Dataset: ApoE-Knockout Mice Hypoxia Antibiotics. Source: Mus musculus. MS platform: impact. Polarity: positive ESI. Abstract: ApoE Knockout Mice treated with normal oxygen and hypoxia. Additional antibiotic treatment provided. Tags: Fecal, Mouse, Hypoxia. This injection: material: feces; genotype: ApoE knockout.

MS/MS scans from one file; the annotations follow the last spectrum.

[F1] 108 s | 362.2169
362.2154	0.83 "C17H32NO7+ precursor"
288.1779	0.10 "C14H26NO5+"
240.1298	0.15
239.1266	0.90
229.1071	0.20 "C11H17O5+"
183.1015	0.28 "C10H15O3+"
165.0909	0.92 "C10H13O2+"
155.1059	0.37 "C9H15O2+"
144.1016	0.21 "C7H14NO2+"
141.0910	0.10 "C8H13O2+"
139.0751	0.42 "C8H11O2+"
138.0999	0.16
137.0963	1.00 "C9H13O+"
127.0758	0.11 "C7H11O2+"
121.0986	0.13
109.1009	0.52 "C8H13+"
95.0860	0.73 "C7H11+"
85.0281	0.52 "C4H5O2+"
[F2] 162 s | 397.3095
397.3152	0.37
312.1461	0.45
311.1406	0.52
253.1927	0.38 "C19H25+"
213.1621	0.53 "C16H21+"
199.1434	0.49
187.1490	0.40 "C14H19+"
183.1304	0.32
173.1332	0.45 "C13H17+"
169.1006	0.48 "C13H13+"
161.1312	0.59 "C12H17+"
159.1162	0.81 "C12H15+"
147.1174	0.83 "C11H15+"
145.1002	1.00 "C11H13+"
133.1021	0.51 "C10H13+"
131.0863	0.34 "C10H11+"
117.0694	0.32 "C9H9+"
109.1014	0.64 "C8H13+"
[F3] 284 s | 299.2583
245.2250	0.23 "C18H29+"
183.1742	0.24 "C12H23O+"
147.1170	0.29 "C11H15+"
141.1291	0.42
137.1316	0.21 "C10H17+"
135.1157	0.33 "C10H15+"
133.0988	0.31
123.1161	0.56 "C9H15+"
121.1018	0.29 "C9H13+"
119.0833	0.38
109.1017	1.00 "C8H13+"
107.0846	0.78 "C8H11+"
105.0671	0.30
95.0851	0.90 "C7H11+"
91.0546	0.33 "C7H7+"
81.0704	0.59 "C6H9+"
79.0541	0.25 "C6H7+"
77.0400	0.22
[F4] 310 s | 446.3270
395.3372	0.09
246.1879	0.09
182.0821	0.43 "C9H12NO3+"
175.1500	0.09
166.0615	0.12
165.0936	0.11
165.0552	0.53 "C9H9O3+"
165.0225	0.13
149.0965	0.49
147.0446	0.26 "C9H7O2+"
140.0694	0.14
137.0753	0.13
136.0755	1.00 "C8H10NO+"
123.0444	0.14 "C7H7O2+"
119.0479	0.18 "C8H7O+"
91.0580	0.10
85.0603	0.09
84.0824	0.09
[F5] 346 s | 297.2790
265.2533	0.16 "C18H33O+"
247.2427	0.17 "C18H31+"
191.1799	0.21
163.1500	0.17
149.1325	0.50 "C11H17+"
139.1100	0.24
135.1171	0.99 "C10H15+"
121.1007	0.55 "C9H13+"
111.1154	0.17 "C8H15+"
111.0800	0.29 "C7H11O+"
109.1003	0.31 "C8H13+"
108.0885	0.19
107.0863	1.00 "C8H11+"
97.0991	0.22
97.0649	0.32 "C6H9O+"
95.0850	0.54 "C7H11+"
93.0701	0.59 "C7H9+"
91.0545	0.28 "C7H7+"
[F6] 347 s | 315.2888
265.2574	0.26
247.2377	0.27
177.1619	0.20
150.1379	0.14
149.1316	0.17 "C11H17+"
139.1111	0.16 "C9H15O+"
136.1178	0.14
135.1167	0.49 "C10H15+"
135.0927	0.12
125.0928	0.14
121.1018	1.00 "C9H13+"
111.0800	0.29 "C7H11O+"
109.1019	0.27 "C8H13+"
107.0852	0.47 "C8H11+"
97.0654	0.26 "C6H9O+"
95.0854	0.69 "C7H11+"
93.0697	0.37 "C7H9+"
79.0549	0.21 "C6H7+"
[F7] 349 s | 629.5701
298.2806	0.16
297.2782	1.00 "C19H37O2+"
266.2564	0.21
265.2526	0.77 "C18H33O+"
248.2419	0.17
247.2410	0.90 "C18H31+"
241.2195	0.16
191.1811	0.13
177.1637	0.28 "C13H21+"
163.1459	0.18
149.1335	0.24
139.1102	0.15 "C9H15O+"
135.1172	0.23 "C10H15+"
125.0977	0.12
121.0993	0.16
107.0832	0.18
97.0643	0.12 "C6H9O+"
95.0867	0.17

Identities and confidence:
F1 (362.2169): [M+H]+ of CAR 10:1;O3, C17H31NO7.
F2 (397.3095): Composition C27H41O2+; not identified further. (p = 0.97)
F3 (299.2583): Composition C18H35O3+; not identified further. (p = 0.99).
Possible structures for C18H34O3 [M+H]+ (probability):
27% FA 18:1+1O, CCCCCCCCC1OC1CCCCCCCC(=O)O
73% something else
F4 (446.3270): C27H43NO4, [M+H]+: FA 18:1 amide of tyrosine or an isomer (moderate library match).
F5 (297.2790): Composition C19H37O2+; not identified further. (p = 1.00)
F6 (315.2888): C19H39O3+; most likely C19H38O3 as [M+H]+. No structure assigned.
F7 (629.5701): Composition C38H77O6+; not identified further.
